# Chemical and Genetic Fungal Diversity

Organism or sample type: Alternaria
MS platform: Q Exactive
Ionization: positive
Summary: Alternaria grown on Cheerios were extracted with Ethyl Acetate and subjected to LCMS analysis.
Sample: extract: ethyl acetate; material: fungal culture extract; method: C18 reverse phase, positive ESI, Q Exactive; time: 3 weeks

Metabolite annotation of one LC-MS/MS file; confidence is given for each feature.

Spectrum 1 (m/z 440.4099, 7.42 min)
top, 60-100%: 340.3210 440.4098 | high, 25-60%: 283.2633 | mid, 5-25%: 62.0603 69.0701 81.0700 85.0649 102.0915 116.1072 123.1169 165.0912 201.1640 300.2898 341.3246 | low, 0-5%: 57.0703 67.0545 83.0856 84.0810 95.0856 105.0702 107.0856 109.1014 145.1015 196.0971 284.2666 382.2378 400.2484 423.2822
Ion C27H54NO3+, likely [M+H]+ of C27H53NO3; structure open.
Peak formulas, by exact mass: m/z 440.4098 C27H54NO3+ (precursor); m/z 340.3210 C21H42NO2+; m/z 300.2898 C18H38NO2+; m/z 283.2633 C18H35O2+; m/z 201.1640 C15H21+; m/z 165.0912 C10H13O2+; m/z 145.1015 C11H13+; m/z 123.1169 C9H15+; m/z 116.1072 C6H14NO+; m/z 109.1014 C8H13+; m/z 107.0856 C8H11+; m/z 102.0915 C5H12NO+; m/z 95.0856 C7H11+; m/z 85.0649 C5H9O+; m/z 84.0810 C5H10N+; m/z 83.0856 C6H11+; m/z 81.0700 C6H9+; m/z 69.0701 C5H9+; m/z 67.0545 C5H7+; m/z 62.0603 C2H8NO+; m/z 57.0703 C4H9+
Candidates for C27H53NO3 [M+H]+, with the chance of each: CCCCCCCCCCCCCCCC(=O)OCCN1C(C)(C)CC(O)CC1(C)C (in silico): 20%; other: 80%

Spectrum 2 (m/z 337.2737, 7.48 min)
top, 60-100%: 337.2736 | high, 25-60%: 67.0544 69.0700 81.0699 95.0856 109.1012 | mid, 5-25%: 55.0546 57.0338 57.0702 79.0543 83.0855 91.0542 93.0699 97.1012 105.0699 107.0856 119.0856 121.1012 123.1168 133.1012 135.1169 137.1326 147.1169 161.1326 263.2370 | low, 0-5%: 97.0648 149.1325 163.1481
Ion formula C21H37O3+; adduct and structure open.
Peak formulas, by exact mass: m/z 337.2736 C21H37O3+ (precursor); m/z 263.2370 C18H31O+ (loss of C3H6O2); m/z 163.1481 C12H19+; m/z 161.1326 C12H17+; m/z 149.1325 C11H17+; m/z 147.1169 C11H15+; m/z 137.1326 C10H17+; m/z 135.1169 C10H15+; m/z 133.1012 C10H13+; m/z 123.1168 C9H15+; m/z 121.1012 C9H13+; m/z 119.0856 C9H11+; m/z 109.1012 C8H13+; m/z 107.0856 C8H11+; m/z 105.0699 C8H9+; m/z 97.1012 C7H13+; m/z 97.0648 C6H9O+; m/z 95.0856 C7H11+; m/z 93.0699 C7H9+; m/z 91.0542 C7H7+; m/z 83.0855 C6H11+; m/z 81.0699 C6H9+; m/z 79.0543 C6H7+; m/z 69.0700 C5H9+; m/z 67.0544 C5H7+; m/z 57.0702 C4H9+; m/z 57.0338 C3H5O+; m/z 55.0546 C4H7+

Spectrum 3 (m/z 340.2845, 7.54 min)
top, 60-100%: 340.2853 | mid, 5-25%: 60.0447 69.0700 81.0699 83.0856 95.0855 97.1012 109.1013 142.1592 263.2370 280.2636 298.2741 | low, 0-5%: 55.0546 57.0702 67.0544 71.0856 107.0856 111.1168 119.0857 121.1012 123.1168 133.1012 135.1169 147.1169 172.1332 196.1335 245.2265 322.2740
Ion formula C20H38NO3+; adduct and structure open.
Peak formulas, by exact mass: m/z 340.2853 C20H38NO3+ (precursor); m/z 322.2740 C20H36NO2+ (loss of H2O); m/z 298.2741 C18H36NO2+ (loss of C2H2O); m/z 280.2636 C18H34NO+ (loss of C2H4O2); m/z 263.2370 C18H31O+ (loss of C2H7NO2); m/z 245.2265 C18H29+ (loss of C2H9NO3); m/z 196.1335 C11H18NO2+; m/z 172.1332 C9H18NO2+; m/z 147.1169 C11H15+; m/z 142.1592 C9H20N+; m/z 135.1169 C10H15+; m/z 133.1012 C10H13+; m/z 123.1168 C9H15+; m/z 121.1012 C9H13+; m/z 119.0857 C9H11+; m/z 111.1168 C8H15+; m/z 109.1013 C8H13+; m/z 107.0856 C8H11+; m/z 97.1012 C7H13+; m/z 95.0855 C7H11+; m/z 83.0856 C6H11+; m/z 81.0699 C6H9+; m/z 71.0856 C5H11+; m/z 69.0700 C5H9+; m/z 67.0544 C5H7+; m/z 60.0447 C2H6NO+; m/z 57.0702 C4H9+; m/z 55.0546 C4H7+

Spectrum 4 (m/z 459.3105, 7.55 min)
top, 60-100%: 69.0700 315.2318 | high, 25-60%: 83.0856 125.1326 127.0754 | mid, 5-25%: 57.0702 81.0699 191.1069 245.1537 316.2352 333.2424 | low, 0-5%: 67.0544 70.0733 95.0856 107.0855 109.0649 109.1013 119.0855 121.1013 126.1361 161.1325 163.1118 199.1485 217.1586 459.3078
Ion formula C28H43O5+; adduct and structure open. Likely class: Prenol lipids.
Peak formulas, by exact mass: m/z 459.3078 C28H43O5+ (precursor); m/z 333.2424 C21H33O3+; m/z 315.2318 C21H31O2+; m/z 245.1537 C16H21O2+; m/z 191.1069 C12H15O2+; m/z 127.0754 C7H11O2+; m/z 125.1326 C9H17+; m/z 109.0649 C7H9O+; m/z 83.0856 C6H11+; m/z 81.0699 C6H9+; m/z 69.0700 C5H9+; m/z 57.0702 C4H9+

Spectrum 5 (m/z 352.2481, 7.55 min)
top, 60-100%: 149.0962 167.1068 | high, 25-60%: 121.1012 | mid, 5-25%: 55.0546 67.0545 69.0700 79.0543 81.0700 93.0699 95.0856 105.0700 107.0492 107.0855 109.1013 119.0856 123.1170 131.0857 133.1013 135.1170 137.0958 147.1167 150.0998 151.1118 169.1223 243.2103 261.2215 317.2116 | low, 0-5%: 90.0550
Ion C20H34NO4+, likely [M+NH4]+ of C20H30O4; structure open.
Peak formulas, by exact mass: m/z 317.2116 C20H29O3+ (loss of H2O + NH3); m/z 261.2215 C18H29O+ (loss of C2H5NO3); m/z 243.2103 C18H27+; m/z 169.1223 C10H17O2+; m/z 167.1068 C10H15O2+; m/z 151.1118 C10H15O+; m/z 149.0962 C10H13O+; m/z 147.1167 C11H15+; m/z 137.0958 C9H13O+; m/z 135.1170 C10H15+; m/z 133.1013 C10H13+; m/z 131.0857 C10H11+; m/z 123.1170 C9H15+; m/z 121.1012 C9H13+; m/z 119.0856 C9H11+; m/z 109.1013 C8H13+; m/z 107.0855 C8H11+; m/z 107.0492 C7H7O+; m/z 105.0700 C8H9+; m/z 95.0856 C7H11+; m/z 93.0699 C7H9+; m/z 81.0700 C6H9+; m/z 79.0543 C6H7+; m/z 69.0700 C5H9+; m/z 67.0545 C5H7+; m/z 55.0546 C4H7+

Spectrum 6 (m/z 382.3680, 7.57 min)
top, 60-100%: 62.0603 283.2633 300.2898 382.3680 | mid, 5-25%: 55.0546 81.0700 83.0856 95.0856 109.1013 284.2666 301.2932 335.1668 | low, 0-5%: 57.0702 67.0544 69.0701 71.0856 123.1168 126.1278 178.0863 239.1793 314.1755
Fragments are those of a N-acylethanolamine. Mass fits NAE 22:1, C24H47NO2, as [M+H]+.
Peak formulas, by exact mass: m/z 382.3680 C24H48NO2+ (precursor); m/z 300.2898 C18H38NO2+ (loss of C6H10); m/z 283.2633 C18H35O2+ (loss of C6H13N); m/z 126.1278 C8H16N+; m/z 109.1013 C8H13+; m/z 95.0856 C7H11+; m/z 83.0856 C6H11+; m/z 81.0700 C6H9+; m/z 67.0544 C5H7+; m/z 62.0603 C2H8NO+; m/z 55.0546 C4H7+

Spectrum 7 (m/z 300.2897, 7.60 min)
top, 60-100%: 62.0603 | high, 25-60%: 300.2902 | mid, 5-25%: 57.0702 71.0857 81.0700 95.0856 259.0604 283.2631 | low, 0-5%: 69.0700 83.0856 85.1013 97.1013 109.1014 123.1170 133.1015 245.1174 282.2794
Neutral formula C18H37NO2 ([M+H]+); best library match Palmitoylethanolamide, SMILES CCCCCCCCCCCCCCCC(=O)NCCO. Branching and double-bond position are not determined by this spectrum. Class: Organic acids and derivatives > Carboximidic acids and derivatives. Co-elutes with 6, which gives this ion as a fragment: possibly formed in the source.
Peak formulas, by exact mass: m/z 300.2902 C18H38NO2+ (precursor); m/z 283.2631 C18H35O2+ (loss of NH3); m/z 282.2794 C18H36NO+ (loss of H2O); m/z 123.1170 C9H15+; m/z 109.1014 C8H13+; m/z 97.1013 C7H13+; m/z 95.0856 C7H11+; m/z 85.1013 C6H13+; m/z 83.0856 C6H11+; m/z 81.0700 C6H9+; m/z 71.0857 C5H11+; m/z 69.0700 C5H9+; m/z 62.0603 C2H8NO+; m/z 57.0702 C4H9+

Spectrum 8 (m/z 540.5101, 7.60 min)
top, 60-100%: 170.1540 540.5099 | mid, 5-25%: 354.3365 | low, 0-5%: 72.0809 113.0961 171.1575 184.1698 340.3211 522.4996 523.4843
Ion formula probably C32H66N3O3+.
Peak formulas, by exact mass: m/z 540.5099 C32H66N3O3+ (precursor); m/z 354.3365 C22H44NO2+; m/z 340.3211 C21H42NO2+; m/z 170.1540 C10H20NO+; m/z 113.0961 C7H13O+

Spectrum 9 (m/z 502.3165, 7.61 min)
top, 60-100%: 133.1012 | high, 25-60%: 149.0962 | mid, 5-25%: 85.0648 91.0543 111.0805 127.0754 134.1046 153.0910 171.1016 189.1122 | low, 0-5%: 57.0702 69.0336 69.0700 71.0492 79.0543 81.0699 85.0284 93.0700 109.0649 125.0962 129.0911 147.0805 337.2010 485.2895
C29H40O6, [M+NH4]+: OC(CO)C1OC(c2ccc(CCC)cc2)OC2C(CCC)OC(c3ccc(CCC)cc3)OC12 or an isomer (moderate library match). Compound class: Benzenoids > Benzene and substituted derivatives.
Peak formulas, by exact mass: m/z 485.2895 C29H41O6+ (loss of NH3); m/z 189.1122 C9H17O4+; m/z 171.1016 C9H15O3+; m/z 153.0910 C9H13O2+; m/z 149.0962 C10H13O+; m/z 147.0805 C10H11O+; m/z 133.1012 C10H13+; m/z 109.0649 C7H9O+; m/z 91.0543 C7H7+; m/z 85.0648 C5H9O+; m/z 79.0543 C6H7+

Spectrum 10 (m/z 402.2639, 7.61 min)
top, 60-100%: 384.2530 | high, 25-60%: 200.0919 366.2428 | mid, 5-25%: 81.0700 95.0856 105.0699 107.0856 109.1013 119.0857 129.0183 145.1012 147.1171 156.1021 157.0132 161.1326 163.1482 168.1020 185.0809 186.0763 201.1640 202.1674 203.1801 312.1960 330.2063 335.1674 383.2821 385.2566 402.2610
Ion C24H36NO4+, likely [M+H]+ of C24H35NO4; structure open.
Peak formulas, by exact mass: m/z 402.2610 C24H36NO4+ (precursor); m/z 384.2530 C24H34NO3+ (loss of H2O); m/z 366.2428 C24H32NO2+ (loss of 2 H2O); m/z 330.2063 C20H28NO3+ (loss of C4H8O); m/z 312.1960 C20H26NO2+ (loss of C4H10O2); m/z 203.1801 C15H23+; m/z 201.1640 C15H21+; m/z 200.0919 C9H14NO4+; m/z 186.0763 C8H12NO4+; m/z 185.0809 C9H13O4+; m/z 168.1020 C9H14NO2+; m/z 163.1482 C12H19+; m/z 161.1326 C12H17+; m/z 156.1021 C8H14NO2+; m/z 147.1171 C11H15+; m/z 145.1012 C11H13+; m/z 129.0183 C5H5O4+; m/z 119.0857 C9H11+; m/z 109.1013 C8H13+; m/z 107.0856 C8H11+; m/z 105.0699 C8H9+; m/z 95.0856 C7H11+; m/z 81.0700 C6H9+

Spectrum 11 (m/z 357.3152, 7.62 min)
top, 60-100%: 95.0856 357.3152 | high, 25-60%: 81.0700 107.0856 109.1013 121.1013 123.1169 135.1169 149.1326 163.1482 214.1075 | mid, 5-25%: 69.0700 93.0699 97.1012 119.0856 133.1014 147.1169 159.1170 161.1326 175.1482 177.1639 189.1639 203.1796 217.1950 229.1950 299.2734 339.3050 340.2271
Ion formula C25H41O+; adduct and structure open.
Peak formulas, by exact mass: m/z 357.3152 C25H41O+ (precursor); m/z 339.3050 C25H39+ (loss of H2O); m/z 299.2734 C22H35+ (loss of C3H6O); m/z 229.1950 C17H25+; m/z 217.1950 C16H25+; m/z 203.1796 C15H23+; m/z 189.1639 C14H21+; m/z 177.1639 C13H21+; m/z 175.1482 C13H19+; m/z 163.1482 C12H19+; m/z 161.1326 C12H17+; m/z 159.1170 C12H15+; m/z 149.1326 C11H17+; m/z 147.1169 C11H15+; m/z 135.1169 C10H15+; m/z 133.1014 C10H13+; m/z 123.1169 C9H15+; m/z 121.1013 C9H13+; m/z 119.0856 C9H11+; m/z 109.1013 C8H13+; m/z 107.0856 C8H11+; m/z 97.1012 C7H13+; m/z 95.0856 C7H11+; m/z 93.0699 C7H9+; m/z 81.0700 C6H9+; m/z 69.0700 C5H9+

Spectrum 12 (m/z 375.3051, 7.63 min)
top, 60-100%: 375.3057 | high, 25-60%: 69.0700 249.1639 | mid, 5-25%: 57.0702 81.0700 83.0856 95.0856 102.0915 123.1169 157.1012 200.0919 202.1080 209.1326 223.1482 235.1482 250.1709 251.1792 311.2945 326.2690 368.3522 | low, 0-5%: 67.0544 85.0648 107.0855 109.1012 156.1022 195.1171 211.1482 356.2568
Ion formula C28H39+; adduct and structure open.
Peak formulas, by exact mass: m/z 375.3057 C28H39+ (precursor); m/z 251.1792 C19H23+; m/z 250.1709 C19H22+•; m/z 249.1639 C19H21+; m/z 235.1482 C18H19+; m/z 223.1482 C17H19+; m/z 211.1482 C16H19+; m/z 209.1326 C16H17+; m/z 195.1171 C15H15+; m/z 157.1012 C12H13+; m/z 123.1169 C9H15+; m/z 109.1012 C8H13+; m/z 107.0855 C8H11+; m/z 95.0856 C7H11+; m/z 83.0856 C6H11+; m/z 81.0700 C6H9+; m/z 69.0700 C5H9+; m/z 67.0544 C5H7+; m/z 57.0702 C4H9+

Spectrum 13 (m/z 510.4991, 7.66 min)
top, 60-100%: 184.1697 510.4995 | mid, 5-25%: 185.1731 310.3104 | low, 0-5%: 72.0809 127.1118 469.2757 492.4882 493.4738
Ion C31H64N3O2+, likely [M+H]+ of C31H63N3O2; structure open. Likely class: Fatty Acyls.
Peak formulas, by exact mass: m/z 510.4995 C31H64N3O2+ (precursor); m/z 310.3104 C20H40NO+; m/z 184.1697 C11H22NO+; m/z 127.1118 C8H15O+
Candidates for C31H63N3O2 [M+H]+, with the chance of each: CCCCCCCCCCCCCCCC(=O)NCCCCNCCCNC(=O)CCCCCCC (in silico): 20%; other: 80%

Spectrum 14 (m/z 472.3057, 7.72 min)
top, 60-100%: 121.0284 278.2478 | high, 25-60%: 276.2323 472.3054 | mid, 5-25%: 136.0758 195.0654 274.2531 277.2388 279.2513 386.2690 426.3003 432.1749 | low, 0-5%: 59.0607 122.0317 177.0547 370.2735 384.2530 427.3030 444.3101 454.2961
Ion formula C28H42NO5+; adduct and structure open.
Peak formulas, by exact mass: m/z 472.3054 C28H42NO5+ (precursor); m/z 454.2961 C28H40NO4+ (loss of H2O); m/z 426.3003 C27H40NO3+ (loss of CH2O2); m/z 386.2690 C24H36NO3+ (loss of C4H6O2); m/z 370.2735 C24H36NO2+; m/z 278.2478 C18H32NO+; m/z 276.2323 C18H30NO+; m/z 274.2531 C19H32N+; m/z 195.0654 C10H11O4+; m/z 177.0547 C10H9O3+; m/z 136.0758 C8H10NO+; m/z 121.0284 C7H5O2+

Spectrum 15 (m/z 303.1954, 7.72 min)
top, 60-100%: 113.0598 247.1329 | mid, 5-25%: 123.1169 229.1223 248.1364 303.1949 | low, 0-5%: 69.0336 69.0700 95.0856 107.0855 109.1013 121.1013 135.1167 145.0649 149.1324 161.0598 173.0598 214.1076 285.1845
Ion formula C19H27O3+; adduct and structure open.
Peak formulas, by exact mass: m/z 303.1949 C19H27O3+ (precursor); m/z 247.1329 C15H19O3+ (loss of C4H8); m/z 229.1223 C15H17O2+ (loss of C4H10O); m/z 161.0598 C10H9O2+; m/z 123.1169 C9H15+; m/z 113.0598 C6H9O2+; m/z 69.0700 C5H9+

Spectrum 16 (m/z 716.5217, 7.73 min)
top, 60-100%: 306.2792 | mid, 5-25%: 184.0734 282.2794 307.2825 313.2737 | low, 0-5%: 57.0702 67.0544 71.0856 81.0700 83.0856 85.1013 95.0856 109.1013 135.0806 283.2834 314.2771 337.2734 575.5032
Ion formula C39H75NO8P+; adduct and structure open. Likely class: Glycerophospholipids.
Peak formulas, by exact mass: m/z 575.5032 C37H67O4+; m/z 313.2737 C19H37O3+; m/z 306.2792 C20H36NO+; m/z 282.2794 C18H36NO+; m/z 184.0734 C5H15NO4P+; m/z 95.0856 C7H11+

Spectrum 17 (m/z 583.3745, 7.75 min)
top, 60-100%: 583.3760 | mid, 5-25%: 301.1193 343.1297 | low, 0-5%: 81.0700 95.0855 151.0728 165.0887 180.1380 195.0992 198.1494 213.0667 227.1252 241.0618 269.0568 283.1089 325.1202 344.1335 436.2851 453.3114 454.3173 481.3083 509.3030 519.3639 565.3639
Ion C29H56N2NaO6S+, likely [M+Na]+ of C29H56N2O6S; structure open.
Peak formulas, by exact mass: m/z 583.3760 C29H56N2NaO6S+ (precursor); m/z 565.3639 C29H54N2NaO5S+ (loss of H2O); m/z 509.3030 C25H46N2NaO5S+ (loss of C4H10O); m/z 453.3114 C23H46N2NaO3S+; m/z 436.2851 C23H43NNaO3S+; m/z 343.1297 C13H24N2NaO5S+; m/z 325.1202 C13H22N2NaO4S+; m/z 227.1252 C10H20NaO4+; m/z 198.1494 C11H20NO2+; m/z 195.0992 C9H16NaO3+; m/z 180.1380 C11H18NO+; m/z 165.0887 C8H14NaO2+; m/z 151.0728 C7H12NaO2+; m/z 95.0855 C7H11+; m/z 81.0700 C6H9+
Candidates for C29H56N2O6S [M+Na]+, with the chance of each: CCCCCCCCCCCCCCCC(O)CC(=O)SCCNC(=O)CCNC(=O)C(O)C(C)(C)CO (in silico): 22%; other: 78%

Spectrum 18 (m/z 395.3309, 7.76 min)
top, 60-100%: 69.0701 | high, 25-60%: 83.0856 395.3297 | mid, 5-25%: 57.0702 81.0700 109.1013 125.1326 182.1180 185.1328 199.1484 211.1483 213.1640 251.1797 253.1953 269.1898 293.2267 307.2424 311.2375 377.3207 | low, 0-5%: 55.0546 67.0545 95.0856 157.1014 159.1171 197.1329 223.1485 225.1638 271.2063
Ion formula C28H43O+; adduct and structure open. Likely class: Steroids and steroid derivatives.
Peak formulas, by exact mass: m/z 395.3297 C28H43O+ (precursor); m/z 377.3207 C28H41+ (loss of H2O); m/z 311.2375 C22H31O+ (loss of C6H12); m/z 307.2424 C23H31+ (loss of C5H12O); m/z 293.2267 C22H29+; m/z 269.1898 C19H25O+; m/z 253.1953 C19H25+; m/z 251.1797 C19H23+; m/z 225.1638 C17H21+; m/z 213.1640 C16H21+; m/z 211.1483 C16H19+; m/z 199.1484 C15H19+; m/z 185.1328 C14H17+; m/z 157.1014 C12H13+; m/z 125.1326 C9H17+; m/z 109.1013 C8H13+; m/z 95.0856 C7H11+; m/z 83.0856 C6H11+; m/z 81.0700 C6H9+; m/z 69.0701 C5H9+; m/z 57.0702 C4H9+; m/z 55.0546 C4H7+

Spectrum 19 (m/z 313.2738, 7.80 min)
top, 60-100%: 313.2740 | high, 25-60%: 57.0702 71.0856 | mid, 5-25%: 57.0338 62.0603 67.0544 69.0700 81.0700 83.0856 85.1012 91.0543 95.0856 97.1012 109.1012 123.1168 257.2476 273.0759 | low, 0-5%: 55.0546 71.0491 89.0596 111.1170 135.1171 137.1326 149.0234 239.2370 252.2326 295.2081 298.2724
Ion formula C19H37O3+; adduct and structure open. Likely class: Glycerolipids.
Peak formulas, by exact mass: m/z 313.2740 C19H37O3+ (precursor); m/z 257.2476 C16H33O2+ (loss of C3H4O); m/z 239.2370 C16H31O+ (loss of C3H6O2); m/z 137.1326 C10H17+; m/z 123.1168 C9H15+; m/z 111.1170 C8H15+; m/z 109.1012 C8H13+; m/z 97.1012 C7H13+; m/z 95.0856 C7H11+; m/z 91.0543 C7H7+; m/z 85.1012 C6H13+; m/z 83.0856 C6H11+; m/z 81.0700 C6H9+; m/z 71.0856 C5H11+; m/z 71.0491 C4H7O+; m/z 69.0700 C5H9+; m/z 67.0544 C5H7+; m/z 57.0702 C4H9+; m/z 57.0338 C3H5O+; m/z 55.0546 C4H7+

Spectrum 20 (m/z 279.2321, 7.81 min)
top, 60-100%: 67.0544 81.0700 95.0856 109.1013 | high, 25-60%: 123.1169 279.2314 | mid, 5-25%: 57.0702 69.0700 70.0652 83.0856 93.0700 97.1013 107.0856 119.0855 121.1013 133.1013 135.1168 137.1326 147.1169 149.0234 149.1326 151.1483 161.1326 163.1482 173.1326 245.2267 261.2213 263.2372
FA 18:3, C18H30O2, [M+H]+ (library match). The chain is known only by its carbons and double bonds. Compound class: fatty acid.
Peak formulas, by exact mass: m/z 279.2314 C18H31O2+ (precursor); m/z 261.2213 C18H29O+ (loss of H2O); m/z 163.1482 C12H19+; m/z 161.1326 C12H17+; m/z 151.1483 C11H19+; m/z 149.1326 C11H17+; m/z 147.1169 C11H15+; m/z 137.1326 C10H17+; m/z 135.1168 C10H15+; m/z 133.1013 C10H13+; m/z 123.1169 C9H15+; m/z 121.1013 C9H13+; m/z 119.0855 C9H11+; m/z 109.1013 C8H13+; m/z 107.0856 C8H11+; m/z 97.1013 C7H13+; m/z 95.0856 C7H11+; m/z 93.0700 C7H9+; m/z 83.0856 C6H11+; m/z 81.0700 C6H9+; m/z 69.0700 C5H9+; m/z 67.0544 C5H7+

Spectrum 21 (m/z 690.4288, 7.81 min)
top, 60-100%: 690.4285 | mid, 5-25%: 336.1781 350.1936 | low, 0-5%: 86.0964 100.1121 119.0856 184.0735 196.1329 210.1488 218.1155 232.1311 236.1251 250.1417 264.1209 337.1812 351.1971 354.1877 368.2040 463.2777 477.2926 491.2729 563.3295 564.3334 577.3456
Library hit: CCC(C)C1C(=O)OC(C(C)C)C(=O)N(C)C(C(C)C)C(=O)OC(C(C)C)C(=O)N(C)C(C(C)C)C(=O)OC(CC(C)C)C(=O)N1C; C35H61N3O9; [M+Na]+. A positional isomer or stereoisomer could give the same spectrum. Compound class: Peptidomimetics.
Peak formulas, by exact mass: m/z 690.4285 C35H61N3NaO9+ (precursor); m/z 577.3456 C29H50N2NaO8+; m/z 563.3295 C28H48N2NaO8+; m/z 491.2729 C24H40N2NaO7+; m/z 477.2926 C24H42N2NaO6+; m/z 463.2777 C23H40N2NaO6+; m/z 336.1781 C16H27NNaO5+; m/z 264.1209 C12H19NNaO4+; m/z 250.1417 C12H21NNaO3+; m/z 232.1311 C12H19NNaO2+; m/z 218.1155 C11H17NNaO2+; m/z 210.1488 C12H20NO2+; m/z 196.1329 C11H18NO2+; m/z 100.1121 C6H14N+; m/z 86.0964 C5H12N+

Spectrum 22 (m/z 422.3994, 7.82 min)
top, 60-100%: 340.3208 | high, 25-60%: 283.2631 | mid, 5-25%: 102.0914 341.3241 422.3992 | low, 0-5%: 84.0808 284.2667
Ion formula C27H52NO2+; adduct and structure open.
Peak formulas, by exact mass: m/z 422.3992 C27H52NO2+ (precursor); m/z 340.3208 C21H42NO2+ (loss of C6H10); m/z 283.2631 C18H35O2+; m/z 102.0914 C5H12NO+
